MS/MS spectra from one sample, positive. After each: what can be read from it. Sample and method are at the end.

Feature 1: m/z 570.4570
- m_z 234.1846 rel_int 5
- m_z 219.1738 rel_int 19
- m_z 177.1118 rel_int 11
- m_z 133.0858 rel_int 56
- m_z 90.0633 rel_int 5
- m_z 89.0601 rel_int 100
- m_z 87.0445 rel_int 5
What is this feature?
Likely formula C29H60O9 ([M+NH4]+, ion C29H64NO9+). Elutes at 49.9 min.
Assigned peaks: 234.1846 C15H24NO+; 219.1738 C15H23O+; 177.1118 C8H17O4+; 133.0858 C6H13O3+; 89.0601 C4H9O2+; 87.0445 C4H7O2+
Structure candidates for C29H60O9 [M+NH4]+, most likely first: CCCCCCCCCCCC(C)OCCOCCOCCOCCOCCOCCOCCOCCO 26%; CCCCCCCCCCCCCOCCOCCOCCOCCOCCOCCOCCOCCO 14%; CCCCCCCCCCC(CC)OCCOCCOCCOCCOCCOCCOCCOCCO (in silico) 4%; CCCCCCC(CCCCCC)OCCOCCOCCOCCOCCOCCOCCOCCO (in silico) 3%; not listed 53%

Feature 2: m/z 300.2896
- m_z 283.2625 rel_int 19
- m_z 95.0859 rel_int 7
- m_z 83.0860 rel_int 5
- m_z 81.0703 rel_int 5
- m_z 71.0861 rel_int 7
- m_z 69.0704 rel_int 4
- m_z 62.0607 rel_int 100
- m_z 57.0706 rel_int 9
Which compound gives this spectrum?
[M+H]+ of C18H37NO2: Palmitoylethanolamide, CCCCCCCCCCCCCCCC(=O)NCCO, or an isomer much like it. Class: Organonitrogen compounds. Elutes at 49.4 min.
Assigned peaks: 283.2625 C18H35O2+ (NH3 lost); 95.0859 C7H11+; 83.0860 C6H11+; 81.0703 C6H9+; 71.0861 C5H11+; 69.0704 C5H9+; 62.0607 C2H8NO+; 57.0706 C4H9+
Structure candidates for C18H37NO2 [M+H]+, most likely first: Palmitoylethanolamide, CCCCCCCCCCCCCCCC(=O)NCCO 43%; not listed 57%

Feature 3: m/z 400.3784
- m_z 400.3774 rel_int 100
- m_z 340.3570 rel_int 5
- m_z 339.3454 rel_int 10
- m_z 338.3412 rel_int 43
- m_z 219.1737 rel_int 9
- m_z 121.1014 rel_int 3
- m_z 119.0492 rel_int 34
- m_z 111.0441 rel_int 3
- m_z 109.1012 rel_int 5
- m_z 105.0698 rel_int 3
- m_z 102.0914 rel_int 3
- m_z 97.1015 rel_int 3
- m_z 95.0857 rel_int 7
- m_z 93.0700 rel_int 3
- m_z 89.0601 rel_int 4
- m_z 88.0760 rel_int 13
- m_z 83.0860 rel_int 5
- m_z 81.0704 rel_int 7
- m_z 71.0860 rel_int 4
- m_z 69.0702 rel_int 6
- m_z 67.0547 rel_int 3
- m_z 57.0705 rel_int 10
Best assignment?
Tentative composition C24H50NO3+. Elutes at 48.8 min.
Assigned peaks: 400.3774 C24H50NO3+ (precursor); 340.3570 C22H46NO+ (C2H4O2 lost); 338.3412 C22H44NO+ (C2H6O2 lost); 219.1737 C15H23O+; 121.1014 C9H13+; 111.0441 C6H7O2+; 109.1012 C8H13+; 105.0698 C8H9+; 97.1015 C7H13+; 95.0857 C7H11+; 93.0700 C7H9+; 83.0860 C6H11+; 81.0704 C6H9+; 71.0860 C5H11+; 69.0702 C5H9+; 67.0547 C5H7+; 57.0705 C4H9+

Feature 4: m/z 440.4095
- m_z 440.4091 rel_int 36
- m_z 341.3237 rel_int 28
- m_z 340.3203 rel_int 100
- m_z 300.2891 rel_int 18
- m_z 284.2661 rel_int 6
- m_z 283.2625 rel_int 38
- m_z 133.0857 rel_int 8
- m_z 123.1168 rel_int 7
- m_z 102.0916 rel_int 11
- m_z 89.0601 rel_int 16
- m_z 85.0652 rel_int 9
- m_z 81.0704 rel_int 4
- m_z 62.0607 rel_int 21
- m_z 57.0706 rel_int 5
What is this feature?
Likely formula C27H53NO3 ([M+H]+, ion C27H54NO3+). Elutes at 48.9 min.
Assigned peaks: 440.4091 C27H54NO3+ (precursor); 340.3203 C21H42NO2+; 300.2891 C18H38NO2+; 283.2625 C18H35O2+; 123.1168 C9H15+; 102.0916 C5H12NO+; 85.0652 C5H9O+; 81.0704 C6H9+; 62.0607 C2H8NO+; 57.0706 C4H9+
Structure candidates for C27H53NO3 [M+H]+, most likely first: CCCCCCCCCCCCCCCC(=O)OCCN1C(C)(C)CC(O)CC1(C)C (in silico) 20%; not listed 80%

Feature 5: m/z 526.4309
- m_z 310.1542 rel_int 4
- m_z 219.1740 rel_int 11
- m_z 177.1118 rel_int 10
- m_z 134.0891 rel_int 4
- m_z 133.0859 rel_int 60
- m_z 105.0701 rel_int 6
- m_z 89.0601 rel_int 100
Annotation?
Likely formula C27H56O8 ([M+NH4]+, ion C27H60NO8+). Class: Organooxygen compounds. Elutes at 49.9 min.
Assigned peaks: 219.1740 C15H23O+; 105.0701 C8H9+
Structure candidates for C27H56O8 [M+NH4]+, most likely first: CCCCCCCCCCCCCOCCOCCOCCOCCOCCOCCOCCO 19%; CCCCCCCCCCCC(C)OCCOCCOCCOCCOCCOCCOCCO (in silico) 10%; not listed 71%

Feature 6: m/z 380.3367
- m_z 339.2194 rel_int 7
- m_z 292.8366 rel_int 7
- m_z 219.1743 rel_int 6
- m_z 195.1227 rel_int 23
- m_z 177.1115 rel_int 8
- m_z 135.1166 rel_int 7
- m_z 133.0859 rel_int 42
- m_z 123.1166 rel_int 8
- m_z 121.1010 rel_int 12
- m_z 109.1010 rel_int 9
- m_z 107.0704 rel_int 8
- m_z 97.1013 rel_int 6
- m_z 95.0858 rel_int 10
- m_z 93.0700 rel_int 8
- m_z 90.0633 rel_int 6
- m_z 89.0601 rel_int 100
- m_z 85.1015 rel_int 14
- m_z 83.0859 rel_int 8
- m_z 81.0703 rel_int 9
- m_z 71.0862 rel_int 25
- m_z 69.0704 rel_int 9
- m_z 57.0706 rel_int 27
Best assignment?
[M+NH4]+ of C20H42O5: 3,6,9,12-Tetraoxatetracosan-1-ol, CCCCCCCCCCCCOCCOCCOCCOCCO, or an isomer much like it. Class: Organooxygen compounds. Elutes at 50.2 min.
Assigned peaks: 195.1227 C8H19O5+; 135.1166 C10H15+; 123.1166 C9H15+; 121.1010 C9H13+; 109.1010 C8H13+; 107.0704 C4H11O3+; 97.1013 C7H13+; 95.0858 C7H11+; 93.0700 C7H9+; 85.1015 C6H13+; 83.0859 C6H11+; 81.0703 C6H9+; 71.0862 C5H11+; 69.0704 C5H9+; 57.0706 C4H9+
Structure candidates for C20H42O5 [M+NH4]+, most likely first: 3,6,9,12-Tetraoxatetracosan-1-ol, CCCCCCCCCCCCOCCOCCOCCOCCO 38%; 2-[2-[2-[2-(5-methylundecoxy)ethoxy]ethoxy]ethoxy]ethanol, CCCCCCC(C)CCCCOCCOCCOCCOCCO 5%; not listed 57%

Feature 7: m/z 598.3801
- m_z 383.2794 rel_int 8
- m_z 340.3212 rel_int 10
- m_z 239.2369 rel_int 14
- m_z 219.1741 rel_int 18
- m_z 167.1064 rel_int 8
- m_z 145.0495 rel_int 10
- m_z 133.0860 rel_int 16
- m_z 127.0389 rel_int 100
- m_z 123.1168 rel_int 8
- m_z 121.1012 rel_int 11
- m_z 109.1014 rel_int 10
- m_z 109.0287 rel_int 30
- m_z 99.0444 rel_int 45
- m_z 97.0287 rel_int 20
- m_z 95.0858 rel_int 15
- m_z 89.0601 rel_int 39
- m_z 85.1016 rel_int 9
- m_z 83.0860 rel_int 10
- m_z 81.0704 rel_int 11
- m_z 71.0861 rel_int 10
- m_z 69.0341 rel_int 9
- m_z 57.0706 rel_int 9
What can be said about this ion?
Likely formula C28H52O12 ([M+NH4]+, ion C28H56NO12+). Elutes at 49.8 min.
Assigned peaks: 340.3212 C21H42NO2+; 239.2369 C16H31O+; 219.1741 C15H23O+; 167.1064 C10H15O2+; 145.0495 C6H9O4+; 133.0860 C6H13O3+; 127.0389 C6H7O3+; 123.1168 C9H15+; 121.1012 C9H13+; 109.1014 C8H13+; 109.0287 C6H5O2+; 99.0444 C5H7O2+; 97.0287 C5H5O2+; 95.0858 C7H11+; 89.0601 C4H9O2+; 85.1016 C6H13+; 83.0860 C6H11+; 81.0704 C6H9+; 71.0861 C5H11+; 69.0341 C4H5O+; 57.0706 C4H9+

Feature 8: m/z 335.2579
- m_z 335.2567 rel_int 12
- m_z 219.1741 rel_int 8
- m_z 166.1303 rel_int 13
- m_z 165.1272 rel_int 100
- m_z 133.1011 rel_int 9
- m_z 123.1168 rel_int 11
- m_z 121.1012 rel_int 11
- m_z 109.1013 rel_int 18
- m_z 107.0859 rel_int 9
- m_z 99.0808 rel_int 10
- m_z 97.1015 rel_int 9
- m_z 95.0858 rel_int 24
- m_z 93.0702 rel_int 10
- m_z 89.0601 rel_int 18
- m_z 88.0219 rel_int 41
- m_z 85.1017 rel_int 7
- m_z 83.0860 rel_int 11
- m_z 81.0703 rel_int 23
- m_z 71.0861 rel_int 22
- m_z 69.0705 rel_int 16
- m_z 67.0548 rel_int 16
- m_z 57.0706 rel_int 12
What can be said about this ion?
Composition C21H35O3+; not identified further. Elutes at 49.2 min.
Assigned peaks: 335.2567 C21H35O3+ (precursor); 219.1741 C15H23O+; 165.1272 C11H17O+; 133.1011 C10H13+; 123.1168 C9H15+; 121.1012 C9H13+; 109.1013 C8H13+; 107.0859 C8H11+; 99.0808 C6H11O+; 97.1015 C7H13+; 95.0858 C7H11+; 93.0702 C7H9+; 85.1017 C6H13+; 83.0860 C6H11+; 81.0703 C6H9+; 71.0861 C5H11+; 69.0705 C5H9+; 67.0548 C5H7+; 57.0706 C4H9+

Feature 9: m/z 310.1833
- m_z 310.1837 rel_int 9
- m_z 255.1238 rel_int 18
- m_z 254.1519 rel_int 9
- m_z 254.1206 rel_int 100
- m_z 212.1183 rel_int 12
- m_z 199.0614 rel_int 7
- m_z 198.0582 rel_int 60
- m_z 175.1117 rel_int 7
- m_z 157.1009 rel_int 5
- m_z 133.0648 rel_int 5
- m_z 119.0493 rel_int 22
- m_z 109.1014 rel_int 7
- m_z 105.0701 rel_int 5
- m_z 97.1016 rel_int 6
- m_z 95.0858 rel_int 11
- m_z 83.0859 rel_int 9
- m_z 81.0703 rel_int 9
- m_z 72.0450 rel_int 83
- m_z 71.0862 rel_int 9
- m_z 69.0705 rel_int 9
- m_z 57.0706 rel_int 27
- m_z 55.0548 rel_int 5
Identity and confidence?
Likely formula C17H27NO2S ([M+H]+, ion C17H28NO2S+). Elutes at 50.1 min.
Assigned peaks: 310.1837 C17H28NO2S+ (precursor); 254.1206 C13H20NO2S+ (C4H8 lost); 198.0582 C9H12NO2S+; 175.1117 C12H15O+; 157.1009 C12H13+; 133.0648 C9H9O+; 119.0493 C8H7O+; 109.1014 C8H13+; 105.0701 C8H9+; 97.1016 C7H13+; 95.0858 C7H11+; 83.0859 C6H11+; 81.0703 C6H9+; 72.0450 C3H6NO+; 71.0862 C5H11+; 69.0705 C5H9+; 57.0706 C4H9+; 55.0548 C4H7+

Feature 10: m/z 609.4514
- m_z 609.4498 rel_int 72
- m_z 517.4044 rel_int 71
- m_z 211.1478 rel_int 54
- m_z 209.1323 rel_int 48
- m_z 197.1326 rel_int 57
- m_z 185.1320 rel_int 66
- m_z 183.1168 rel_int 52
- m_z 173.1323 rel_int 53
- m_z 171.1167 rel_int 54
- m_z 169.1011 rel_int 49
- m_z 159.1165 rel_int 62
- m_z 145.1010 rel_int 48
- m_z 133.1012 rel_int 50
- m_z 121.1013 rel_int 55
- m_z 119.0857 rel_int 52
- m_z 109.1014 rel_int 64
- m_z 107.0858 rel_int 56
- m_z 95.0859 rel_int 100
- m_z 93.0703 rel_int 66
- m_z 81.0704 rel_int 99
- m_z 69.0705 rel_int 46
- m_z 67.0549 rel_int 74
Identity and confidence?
Composition C39H61O5+; not identified further. Elutes at 50.2 min.
Assigned peaks: 609.4498 C39H61O5+ (precursor); 517.4044 C36H53O2+ (C3H8O3 lost); 211.1478 C16H19+; 209.1323 C16H17+; 197.1326 C15H17+; 185.1320 C14H17+; 183.1168 C14H15+; 173.1323 C13H17+; 171.1167 C13H15+; 169.1011 C13H13+; 159.1165 C12H15+; 145.1010 C11H13+; 133.1012 C10H13+; 121.1013 C9H13+; 119.0857 C9H11+; 109.1014 C8H13+; 107.0858 C8H11+; 95.0859 C7H11+; 93.0703 C7H9+; 81.0704 C6H9+; 69.0705 C5H9+; 67.0549 C5H7+

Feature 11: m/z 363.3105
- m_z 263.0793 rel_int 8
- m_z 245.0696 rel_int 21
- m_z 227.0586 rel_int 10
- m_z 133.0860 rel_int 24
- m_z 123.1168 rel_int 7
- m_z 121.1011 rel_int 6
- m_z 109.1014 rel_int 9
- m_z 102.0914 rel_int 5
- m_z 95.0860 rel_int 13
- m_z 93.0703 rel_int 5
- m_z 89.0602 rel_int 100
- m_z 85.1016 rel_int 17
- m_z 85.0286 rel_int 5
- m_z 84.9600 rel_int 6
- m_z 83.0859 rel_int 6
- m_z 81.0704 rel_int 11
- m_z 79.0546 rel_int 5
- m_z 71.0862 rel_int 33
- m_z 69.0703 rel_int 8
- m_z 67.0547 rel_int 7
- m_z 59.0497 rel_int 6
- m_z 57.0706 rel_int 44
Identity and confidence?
Likely formula C20H42O5 ([M+H]+, ion C20H43O5+). Class: Organooxygen compounds. Elutes at 50.2 min.
Assigned peaks: 123.1168 C9H15+; 121.1011 C9H13+; 109.1014 C8H13+; 95.0860 C7H11+; 93.0703 C7H9+; 85.1016 C6H13+; 85.0286 C4H5O2+; 83.0859 C6H11+; 81.0704 C6H9+; 79.0546 C6H7+; 71.0862 C5H11+; 69.0703 C5H9+; 67.0547 C5H7+; 59.0497 C3H7O+; 57.0706 C4H9+
Structure candidates for C20H42O5 [M+H]+, most likely first: 3,6,9,12-Tetraoxatetracosan-1-ol, CCCCCCCCCCCCOCCOCCOCCOCCO 30%; 2-[2-[2-[2-(3-methylundecoxy)ethoxy]ethoxy]ethoxy]ethanol, CCCCCCCCC(C)CCOCCOCCOCCOCCO 4%; 2-[2-[2-[2-(5-methylundecoxy)ethoxy]ethoxy]ethoxy]ethanol, CCCCCCC(C)CCCCOCCOCCOCCOCCO 3%; not listed 63%

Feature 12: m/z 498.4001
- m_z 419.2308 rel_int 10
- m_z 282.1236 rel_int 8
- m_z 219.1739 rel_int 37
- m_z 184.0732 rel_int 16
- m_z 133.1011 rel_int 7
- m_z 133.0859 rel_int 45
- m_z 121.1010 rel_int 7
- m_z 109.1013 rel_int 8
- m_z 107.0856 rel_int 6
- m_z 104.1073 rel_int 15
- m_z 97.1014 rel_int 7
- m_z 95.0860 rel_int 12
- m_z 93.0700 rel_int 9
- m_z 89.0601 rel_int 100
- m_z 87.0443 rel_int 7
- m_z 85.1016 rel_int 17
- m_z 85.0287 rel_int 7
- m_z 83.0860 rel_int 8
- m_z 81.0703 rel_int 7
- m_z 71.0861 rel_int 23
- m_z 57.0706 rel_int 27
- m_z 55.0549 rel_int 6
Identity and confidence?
Likely formula C25H52O8 ([M+NH4]+, ion C25H56NO8+). Elutes at 50.1 min.
Assigned peaks: 219.1739 C15H23O+; 184.0732 C9H12O4+•; 133.1011 C10H13+; 133.0859 C6H13O3+; 121.1010 C9H13+; 109.1013 C8H13+; 107.0856 C8H11+; 97.1014 C7H13+; 95.0860 C7H11+; 93.0700 C7H9+; 89.0601 C4H9O2+; 87.0443 C4H7O2+; 85.1016 C6H13+; 85.0287 C4H5O2+; 83.0860 C6H11+; 81.0703 C6H9+; 71.0861 C5H11+; 57.0706 C4H9+; 55.0549 C4H7+
Structure candidates for C25H52O8 [M+NH4]+, most likely first: CCCCCCCCCCCOCCOCCOCCOCCOCCOCCOCCO 47%; not listed 53%

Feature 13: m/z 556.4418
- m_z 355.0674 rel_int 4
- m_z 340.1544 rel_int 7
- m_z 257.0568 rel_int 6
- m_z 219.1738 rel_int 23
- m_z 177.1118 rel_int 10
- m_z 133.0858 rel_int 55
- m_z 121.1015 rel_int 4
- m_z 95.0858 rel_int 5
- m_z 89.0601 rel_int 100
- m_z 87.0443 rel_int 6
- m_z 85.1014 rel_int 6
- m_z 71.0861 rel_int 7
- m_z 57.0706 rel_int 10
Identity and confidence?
Likely formula C28H58O9 ([M+NH4]+, ion C28H62NO9+). Elutes at 49.7 min.
Assigned peaks: 219.1738 C15H23O+; 177.1118 C8H17O4+; 133.0858 C6H13O3+; 121.1015 C9H13+; 95.0858 C7H11+; 89.0601 C4H9O2+; 87.0443 C4H7O2+; 85.1014 C6H13+; 71.0861 C5H11+; 57.0706 C4H9+
Structure candidates for C28H58O9 [M+NH4]+, most likely first: Octaethylene glycol monododecyl ether, CCCCCCCCCCCCOCCOCCOCCOCCOCCOCCOCCOCCO 52%; not listed 48%

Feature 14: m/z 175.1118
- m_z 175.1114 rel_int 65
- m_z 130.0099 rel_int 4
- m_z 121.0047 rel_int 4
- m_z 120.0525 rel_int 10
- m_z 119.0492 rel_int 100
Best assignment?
Composition C12H15O+; not identified further. Elutes at 49.8 min.
Assigned peaks: 175.1114 C12H15O+ (precursor); 119.0492 C8H7O+ (C4H8 lost)

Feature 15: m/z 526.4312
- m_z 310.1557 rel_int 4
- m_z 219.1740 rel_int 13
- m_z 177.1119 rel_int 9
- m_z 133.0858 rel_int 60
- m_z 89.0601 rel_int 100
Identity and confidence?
Likely formula C27H56O8 ([M+NH4]+, ion C27H60NO8+). Class: Organooxygen compounds. Elutes at 49.5 min.
Assigned peaks: 219.1740 C15H23O+
Structure candidates for C27H56O8 [M+NH4]+, most likely first: CCCCCCCCCCCCCOCCOCCOCCOCCOCCOCCOCCO 19%; CCCCCCCCCCCC(C)OCCOCCOCCOCCOCCOCCOCCO (in silico) 10%; not listed 71%

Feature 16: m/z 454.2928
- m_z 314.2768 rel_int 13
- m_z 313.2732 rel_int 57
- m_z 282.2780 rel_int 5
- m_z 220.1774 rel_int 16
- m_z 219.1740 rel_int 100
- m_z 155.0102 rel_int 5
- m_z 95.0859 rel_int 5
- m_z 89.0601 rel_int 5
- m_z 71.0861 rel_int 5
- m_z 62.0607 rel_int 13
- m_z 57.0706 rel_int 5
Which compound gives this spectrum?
[M+H]+ of LPE 16:0, C21H44NO7P (rule-based lipid annotation). Elutes at 48.6 min.
Assigned peaks: 313.2732 C19H37O3+; 219.1740 C15H23O+; 155.0102 C3H8O5P+; 95.0859 C7H11+; 89.0601 C4H9O2+; 71.0861 C5H11+; 62.0607 C2H8NO+; 57.0706 C4H9+

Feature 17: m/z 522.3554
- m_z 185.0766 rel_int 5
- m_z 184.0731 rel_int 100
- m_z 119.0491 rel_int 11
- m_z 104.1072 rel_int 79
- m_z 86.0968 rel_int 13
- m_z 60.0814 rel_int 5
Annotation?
Level 3: LPC 18:1 | C26H52NO7P | [M+H]+. Elutes at 49.4 min.
Assigned peaks: 184.0731 C5H15NO4P+; 119.0491 C8H7O+; 104.1072 C5H14NO+; 86.0968 C5H12N+; 60.0814 C3H10N+

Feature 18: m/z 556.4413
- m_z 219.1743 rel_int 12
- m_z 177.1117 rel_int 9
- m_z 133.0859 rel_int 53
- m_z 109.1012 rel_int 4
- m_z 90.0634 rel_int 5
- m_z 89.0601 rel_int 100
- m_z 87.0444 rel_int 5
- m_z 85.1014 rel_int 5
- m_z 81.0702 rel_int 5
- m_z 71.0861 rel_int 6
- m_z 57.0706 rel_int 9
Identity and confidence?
Likely formula C28H58O9 ([M+NH4]+, ion C28H62NO9+). Class: Organooxygen compounds. Elutes at 50.1 min.
Assigned peaks: 219.1743 C15H23O+; 177.1117 C8H17O4+; 133.0859 C6H13O3+; 109.1012 C8H13+; 89.0601 C4H9O2+; 87.0444 C4H7O2+; 85.1014 C6H13+; 81.0702 C6H9+; 71.0861 C5H11+; 57.0706 C4H9+
Structure candidates for C28H58O9 [M+NH4]+, most likely first: Octaethylene glycol monododecyl ether, CCCCCCCCCCCCOCCOCCOCCOCCOCCOCCOCCOCCO 53%; not listed 47%

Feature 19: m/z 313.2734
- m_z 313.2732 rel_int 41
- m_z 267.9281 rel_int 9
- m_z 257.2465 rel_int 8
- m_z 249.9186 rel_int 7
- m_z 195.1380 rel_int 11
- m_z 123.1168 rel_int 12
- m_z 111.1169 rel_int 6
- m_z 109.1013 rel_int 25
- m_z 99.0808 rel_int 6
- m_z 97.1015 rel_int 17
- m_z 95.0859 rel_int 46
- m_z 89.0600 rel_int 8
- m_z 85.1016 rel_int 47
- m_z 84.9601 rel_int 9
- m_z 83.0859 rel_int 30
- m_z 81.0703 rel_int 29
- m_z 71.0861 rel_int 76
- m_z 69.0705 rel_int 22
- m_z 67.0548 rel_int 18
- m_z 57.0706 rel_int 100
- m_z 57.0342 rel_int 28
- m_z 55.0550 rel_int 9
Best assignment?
[M+H-H2O]+ of MG 16:0, C19H38O4. Elutes at 48.8 min.
Assigned peaks: 313.2732 C19H37O3+ (precursor); 123.1168 C9H15+; 111.1169 C8H15+; 109.1013 C8H13+; 99.0808 C6H11O+; 97.1015 C7H13+; 95.0859 C7H11+; 85.1016 C6H13+; 83.0859 C6H11+; 81.0703 C6H9+; 71.0861 C5H11+; 69.0705 C5H9+; 67.0548 C5H7+; 57.0706 C4H9+; 57.0342 C3H5O+; 55.0550 C4H7+

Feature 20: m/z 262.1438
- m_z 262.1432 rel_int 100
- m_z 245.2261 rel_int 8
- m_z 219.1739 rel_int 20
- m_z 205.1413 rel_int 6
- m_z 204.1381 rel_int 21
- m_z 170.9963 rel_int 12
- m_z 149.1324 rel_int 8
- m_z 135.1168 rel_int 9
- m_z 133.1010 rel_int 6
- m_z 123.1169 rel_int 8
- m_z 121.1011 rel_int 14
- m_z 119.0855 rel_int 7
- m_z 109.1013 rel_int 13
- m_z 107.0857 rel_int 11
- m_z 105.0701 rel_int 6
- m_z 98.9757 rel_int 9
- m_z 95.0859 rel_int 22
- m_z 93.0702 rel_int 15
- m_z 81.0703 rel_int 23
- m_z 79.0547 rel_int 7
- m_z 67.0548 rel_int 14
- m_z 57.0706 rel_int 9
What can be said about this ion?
Composition C15H20NO3+; not identified further. Elutes at 48.7 min.
Assigned peaks: 262.1432 C15H20NO3+ (precursor); 204.1381 C13H18NO+ (C2H2O2 lost); 149.1324 C11H17+; 135.1168 C10H15+; 133.1010 C10H13+; 123.1169 C9H15+; 121.1011 C9H13+; 119.0855 C9H11+; 109.1013 C8H13+; 107.0857 C8H11+; 105.0701 C8H9+; 95.0859 C7H11+; 93.0702 C7H9+; 81.0703 C6H9+; 79.0547 C6H7+; 67.0548 C5H7+; 57.0706 C4H9+

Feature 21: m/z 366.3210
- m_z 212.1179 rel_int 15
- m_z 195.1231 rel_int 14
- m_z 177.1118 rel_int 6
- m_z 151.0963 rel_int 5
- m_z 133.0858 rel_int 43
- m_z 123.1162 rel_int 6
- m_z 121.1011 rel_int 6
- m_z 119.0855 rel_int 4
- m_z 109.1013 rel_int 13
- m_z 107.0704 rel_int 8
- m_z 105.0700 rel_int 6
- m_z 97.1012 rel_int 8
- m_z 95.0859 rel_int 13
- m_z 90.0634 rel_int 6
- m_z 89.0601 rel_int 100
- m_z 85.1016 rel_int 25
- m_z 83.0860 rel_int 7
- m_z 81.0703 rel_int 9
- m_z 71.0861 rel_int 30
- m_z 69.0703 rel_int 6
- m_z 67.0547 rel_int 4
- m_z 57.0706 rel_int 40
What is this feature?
Likely formula C19H40O5 ([M+NH4]+, ion C19H44NO5+). Class: Organooxygen compounds. Elutes at 50.3 min.
Assigned peaks: 195.1231 C8H19O5+; 151.0963 C6H15O4+; 123.1162 C9H15+; 121.1011 C9H13+; 119.0855 C9H11+; 109.1013 C8H13+; 107.0704 C4H11O3+; 105.0700 C8H9+; 97.1012 C7H13+; 95.0859 C7H11+; 85.1016 C6H13+; 83.0860 C6H11+; 81.0703 C6H9+; 71.0861 C5H11+; 69.0703 C5H9+; 67.0547 C5H7+; 57.0706 C4H9+
Structure candidates for C19H40O5 [M+NH4]+, most likely first: 2-[2-[2-(2-undecoxyethoxy)ethoxy]ethoxy]ethanol, CCCCCCCCCCCOCCOCCOCCOCCO 50%; 2-[2-[2-[2-(9-methyldecoxy)ethoxy]ethoxy]ethoxy]ethanol, CC(C)CCCCCCCCOCCOCCOCCOCCO 4%; not listed 46%

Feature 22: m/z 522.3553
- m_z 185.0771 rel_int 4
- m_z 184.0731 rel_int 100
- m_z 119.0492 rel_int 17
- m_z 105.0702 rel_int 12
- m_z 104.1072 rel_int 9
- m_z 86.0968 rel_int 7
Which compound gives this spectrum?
Lipid: LPC 18:1 (C26H52NO7P, [M+H]+). Elutes at 48.6 min.
Assigned peaks: 184.0731 C5H15NO4P+; 119.0492 C8H7O+; 105.0702 C8H9+; 104.1072 C5H14NO+; 86.0968 C5H12N+

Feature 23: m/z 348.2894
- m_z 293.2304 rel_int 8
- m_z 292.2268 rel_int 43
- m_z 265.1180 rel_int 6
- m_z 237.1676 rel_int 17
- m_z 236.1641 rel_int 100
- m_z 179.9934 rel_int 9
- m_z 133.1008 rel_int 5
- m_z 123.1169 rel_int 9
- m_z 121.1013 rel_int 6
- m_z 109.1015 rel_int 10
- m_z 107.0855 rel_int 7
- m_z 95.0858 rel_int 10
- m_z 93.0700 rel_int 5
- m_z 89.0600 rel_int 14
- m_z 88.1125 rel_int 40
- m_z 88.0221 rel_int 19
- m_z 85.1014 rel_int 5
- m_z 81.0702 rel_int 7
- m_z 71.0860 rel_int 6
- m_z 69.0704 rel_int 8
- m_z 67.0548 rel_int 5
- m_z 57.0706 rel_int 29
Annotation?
Composition C22H38NO2+; not identified further. Elutes at 49.1 min.
Assigned peaks: 292.2268 C18H30NO2+ (C4H8 lost); 236.1641 C14H22NO2+; 133.1008 C10H13+; 123.1169 C9H15+; 121.1013 C9H13+; 109.1015 C8H13+; 107.0855 C8H11+; 95.0858 C7H11+; 93.0700 C7H9+; 88.1125 C5H14N+; 85.1014 C6H13+; 81.0702 C6H9+; 71.0860 C5H11+; 69.0704 C5H9+; 67.0548 C5H7+; 57.0706 C4H9+

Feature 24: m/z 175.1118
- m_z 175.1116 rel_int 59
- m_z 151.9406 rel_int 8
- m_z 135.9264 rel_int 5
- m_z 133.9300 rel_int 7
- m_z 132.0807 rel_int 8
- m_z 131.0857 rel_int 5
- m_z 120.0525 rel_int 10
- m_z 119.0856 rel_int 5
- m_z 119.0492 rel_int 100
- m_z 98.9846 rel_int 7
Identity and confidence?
Composition C12H15O+; not identified further. Elutes at 50.1 min.
Assigned peaks: 175.1116 C12H15O+ (precursor); 131.0857 C10H11+ (C2H4O lost); 119.0856 C9H11+ (C3H4O lost); 119.0492 C8H7O+ (C4H8 lost)

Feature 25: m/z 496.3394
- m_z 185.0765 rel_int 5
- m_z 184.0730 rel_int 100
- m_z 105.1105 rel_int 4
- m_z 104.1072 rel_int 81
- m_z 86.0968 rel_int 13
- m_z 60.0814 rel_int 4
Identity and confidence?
Lipid: LPC 16:0 (C24H50NO7P, [M+H]+). Elutes at 48.9 min.
Assigned peaks: 184.0730 C5H15NO4P+; 104.1072 C5H14NO+; 86.0968 C5H12N+; 60.0814 C3H10N+

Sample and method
Sample origin: Nelumbo nucifera
Acquired on: Q Exactive
Study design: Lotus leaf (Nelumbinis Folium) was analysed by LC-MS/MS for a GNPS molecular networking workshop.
Material: leaf
Method: Q Exactive
Study: Workshop molecular network
Accession: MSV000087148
